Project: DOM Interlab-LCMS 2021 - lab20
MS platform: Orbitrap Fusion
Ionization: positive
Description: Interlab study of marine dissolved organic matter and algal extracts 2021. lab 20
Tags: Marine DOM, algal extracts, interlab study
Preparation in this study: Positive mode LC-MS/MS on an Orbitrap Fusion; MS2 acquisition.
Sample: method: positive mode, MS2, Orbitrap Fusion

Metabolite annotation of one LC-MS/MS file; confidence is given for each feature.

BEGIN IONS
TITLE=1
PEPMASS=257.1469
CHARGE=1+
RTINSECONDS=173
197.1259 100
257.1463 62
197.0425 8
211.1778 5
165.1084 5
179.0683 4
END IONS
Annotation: The ion is C12H21N2O4+. Another ion of the same compound would help confirm this. Confidence 0.97.
Peaks: 179.0683 = C10H11O3+ (loss of C2H10N2O) | 197.1259 = C10H17N2O2+ (loss of C2H4O2) | 257.1463 = C12H21N2O4+ precursor

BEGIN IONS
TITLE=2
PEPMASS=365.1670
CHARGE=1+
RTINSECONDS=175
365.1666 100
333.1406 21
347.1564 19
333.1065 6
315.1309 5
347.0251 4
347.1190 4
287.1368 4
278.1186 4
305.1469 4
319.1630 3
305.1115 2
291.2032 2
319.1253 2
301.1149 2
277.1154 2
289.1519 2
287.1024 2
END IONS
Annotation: The ion is C18H25N2O6+. Confidence 0.97.
Peaks: 277.1154 = C14H17N2O4+ (loss of C4H8O2) | 289.1519 = C16H21N2O3+ (loss of C2H4O3) | 301.1149 = C16H17N2O4+ (loss of C2H8O2) | 305.1469 = C16H21N2O4+ (loss of C2H4O2) | 315.1309 = C17H19N2O4+ (loss of CH6O2) | 319.1253 = C16H19N2O5+ (loss of C2H6O) | 333.1406 = C17H21N2O5+ (loss of CH4O) | 347.1564 = C18H23N2O5+ (loss of H2O) | 365.1666 = C18H25N2O6+ precursor

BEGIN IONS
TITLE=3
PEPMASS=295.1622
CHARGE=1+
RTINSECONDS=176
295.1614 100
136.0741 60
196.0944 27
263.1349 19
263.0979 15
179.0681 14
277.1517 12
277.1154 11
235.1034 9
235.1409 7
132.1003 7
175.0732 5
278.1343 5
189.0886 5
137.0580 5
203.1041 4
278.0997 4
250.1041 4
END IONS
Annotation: Likely formula C15H22N2O4 ([M+H]+, ion C15H23N2O4+). Class: Carboxylic acids and derivatives. Confidence 0.95.
Ranked candidates for C15H22N2O4 [M+H]+: COC(=O)C(Cc1ccc(O)cc1)NC(=O)C(N)C(C)C (8%) | 2-(6-aminohexanoylamino)-3-(4-hydroxyphenyl)propanoic acid, NCCCCCC(=O)NC(Cc1ccc(O)cc1)C(=O)O (3%) | none of these (89%)
Peaks: 132.1003 = C6H14NO2+ | 136.0741 = C8H10NO+ | 137.0580 = C8H9O2+ | 175.0732 = C11H11O2+ | 179.0681 = C10H11O3+ | 189.0886 = C12H13O2+ | 196.0944 = C10H14NO3+ (loss of C5H9NO) | 203.1041 = C13H15O2+ (loss of C2H8N2O2) | 235.1409 = C13H19N2O2+ (loss of C2H4O2) | 250.1041 = C13H16NO4+ (loss of C2H7N) | 277.1517 = C15H21N2O3+ (loss of H2O) | 278.1343 = C15H20NO4+ (loss of NH3) | 295.1614 = C15H23N2O4+ precursor

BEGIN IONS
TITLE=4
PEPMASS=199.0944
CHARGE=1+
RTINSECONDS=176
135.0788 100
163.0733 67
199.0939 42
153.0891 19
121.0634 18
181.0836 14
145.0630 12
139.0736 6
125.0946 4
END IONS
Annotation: Likely formula C10H14O4 ([M+H]+, ion C10H15O4+). Confidence 0.82.
Peaks: 121.0634 = C8H9O+ (loss of C2H6O3) | 125.0946 = C8H13O+ (loss of C2H2O3) | 135.0788 = C9H11O+ (loss of CH2O2 + H2O) | 139.0736 = C8H11O2+ (loss of C2H4O2) | 145.0630 = C10H9O+ (loss of 3 H2O) | 153.0891 = C9H13O2+ (loss of CH2O2) | 163.0733 = C10H11O2+ (loss of 2 H2O) | 181.0836 = C10H13O3+ (loss of H2O) | 199.0939 = C10H15O4+ precursor

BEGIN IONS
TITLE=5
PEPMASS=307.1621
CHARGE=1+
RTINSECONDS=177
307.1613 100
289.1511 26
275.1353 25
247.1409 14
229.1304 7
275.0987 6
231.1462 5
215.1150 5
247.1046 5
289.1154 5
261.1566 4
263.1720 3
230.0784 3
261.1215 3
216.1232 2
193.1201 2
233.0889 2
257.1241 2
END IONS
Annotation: The ion is C16H23N2O4+. Confidence 0.99.
Peaks: 193.1201 = C12H17O2+ | 215.1150 = C13H15N2O+ (loss of C3H8O3) | 229.1304 = C14H17N2O+ (loss of C2H6O3) | 230.0784 = C13H12NO3+ (loss of C3H11NO) | 231.1462 = C14H19N2O+ (loss of C2H4O3) | 233.0889 = C12H13N2O3+ (loss of C4H10O) | 247.1046 = C13H15N2O3+ (loss of C3H8O) | 247.1409 = C14H19N2O2+ (loss of C2H4O2) | 261.1566 = C15H21N2O2+ (loss of CH2O2) | 263.1720 = C15H23N2O2+ (loss of CO2) | 275.1353 = C15H19N2O3+ (loss of CH4O) | 289.1511 = C16H21N2O3+ (loss of H2O) | 307.1613 = C16H23N2O4+ precursor
